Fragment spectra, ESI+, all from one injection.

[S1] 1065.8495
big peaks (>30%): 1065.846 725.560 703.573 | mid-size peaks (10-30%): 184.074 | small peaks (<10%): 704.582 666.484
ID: Unknown. Eluted at 5.9 min.

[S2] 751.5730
big peaks (>30%): 751.574 [C41H81N2NaO6P+ precursor] | mid-size peaks (10-30%): 692.499 [C38H72NNaO6P+] 568.506
ID: Lipid SM 36:2;O2 (C41H81N2O6P, [M+Na]+); chains and positions are not fixed. Eluted at 6.0 min.

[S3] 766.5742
big peaks (>30%): 766.574 [C44H81NO7P+ precursor] | mid-size peaks (10-30%): 625.521 184.073 [C5H15NO4P+] | small peaks (<10%): 764.130 526.330 [C28H49NO6P+] 480.345 [C24H51NO6P+] 339.290 [C21H39O3+] 125.000 [C2H6O4P+]
ID: Level 3: PC O-36:5 | C44H80NO7P | [M+H]+. Eluted at 6.5 min.

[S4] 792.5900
big peaks (>30%): 792.590 [C46H83NO7P+ precursor] | mid-size peaks (10-30%): 734.571 184.073 [C5H15NO4P+] | small peaks (<10%): 790.062 651.535
ID: Lipid: PC O-38:6 (C46H82NO7P, [M+H]+). Only the total of carbons and double bonds is known. Eluted at 6.6 min.

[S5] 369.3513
big peaks (>30%): 369.353 [C27H45+ precursor] | mid-size peaks (10-30%): 161.133 [C12H17+] 147.117 [C11H15+] | small peaks (<10%): 287.274 [C21H35+] 259.241 [C19H31+] 257.227 [C19H29+] 243.212 [C18H27+] 233.227 [C17H29+] 215.179 [C16H23+] 203.180 [C15H23+] 189.163 [C14H21+] 175.148 [C13H19+] 149.132 [C11H17+] 135.116 [C10H15+]
ID: Ion formula C27H45+; adduct and structure open. Class: Steroids and steroid derivatives. Eluted at 6.0 min.

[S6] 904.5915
big peaks (>30%): 627.537 [C41H71O4+] | mid-size peaks (10-30%): 904.593 [C47H87NO13P+ precursor] 887.563 [C47H84O13P+] | small peaks (<10%): 341.305 [C21H41O3+]
ID: Likely formula C47H83O13P ([M+NH4]+, ion C47H87NO13P+). Class: Glycerophospholipids. Eluted at 6.0 min.

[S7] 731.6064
big peaks (>30%): 731.605 [C41H84N2O6P+ precursor] 184.073 [C5H15NO4P+] | mid-size peaks (10-30%): 713.596 [C41H82N2O5P+] | small peaks (<10%): 729.274 125.000 [C2H6O4P+] 86.097
ID: SM 36:1;O2, C41H83N2O6P, [M+H]+; sphingomyelin by its class-specific fragments. Eluted at 6.5 min.

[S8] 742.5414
big peaks (>30%): 601.519 [C39H69O4+] 184.073 [C5H15NO4P+] | small peaks (<10%): 740.209 502.324
ID: Ion formula C41H77NO8P+; adduct and structure open. Class: Glycerophospholipids. Eluted at 6.5 min.

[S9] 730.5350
big peaks (>30%): 185.075 184.072 [C5H15NO4P+] | small peaks (<10%): 728.262 712.582 125.000
ID: [M+H]+ of PC 32:2, C40H76NO8P (rule-based lipid annotation). Eluted at 6.0 min.

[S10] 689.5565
big peaks (>30%): 689.561 [C38H78N2O6P+ precursor] 548.541 [C36H70NO2+] | mid-size peaks (10-30%): 671.544 [C38H76N2O5P+] 530.534 | small peaks (<10%): 628.493 308.298 264.266 236.235 184.072 [C5H15NO4P+]
ID: Ion formula C38H78N2O6P+; adduct and structure open. Class: Organic phosphoric acids and derivatives. Eluted at 6.6 min.

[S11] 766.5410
big peaks (>30%): 625.519 [C41H69O4+] 184.073 [C5H15NO4P+] | small peaks (<10%): 760.583 707.508 581.542 341.305
ID: Ion formula C43H77NO8P+; adduct and structure open. Class: Glycerophospholipids. Eluted at 6.7 min.

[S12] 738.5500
big peaks (>30%): 597.488 | mid-size peaks (10-30%): 725.557 | small peaks (<10%): 692.503 [C38H71NNaO8+] 666.484 568.506 542.490 313.275 [C19H37O3+]
ID: Lipid HexCer 34:1;O3 (C40H77NO9, [M+Na]+); chains and positions are not fixed. This ion alone may not settle the call. Eluted at 6.0 min.

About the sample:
Organism or sample type: Homo sapiens
Material: plasma
Method: reversed-phase LC-MS positive mode QTOF
Clinical group: diabetic
Neuropathy: present
Project: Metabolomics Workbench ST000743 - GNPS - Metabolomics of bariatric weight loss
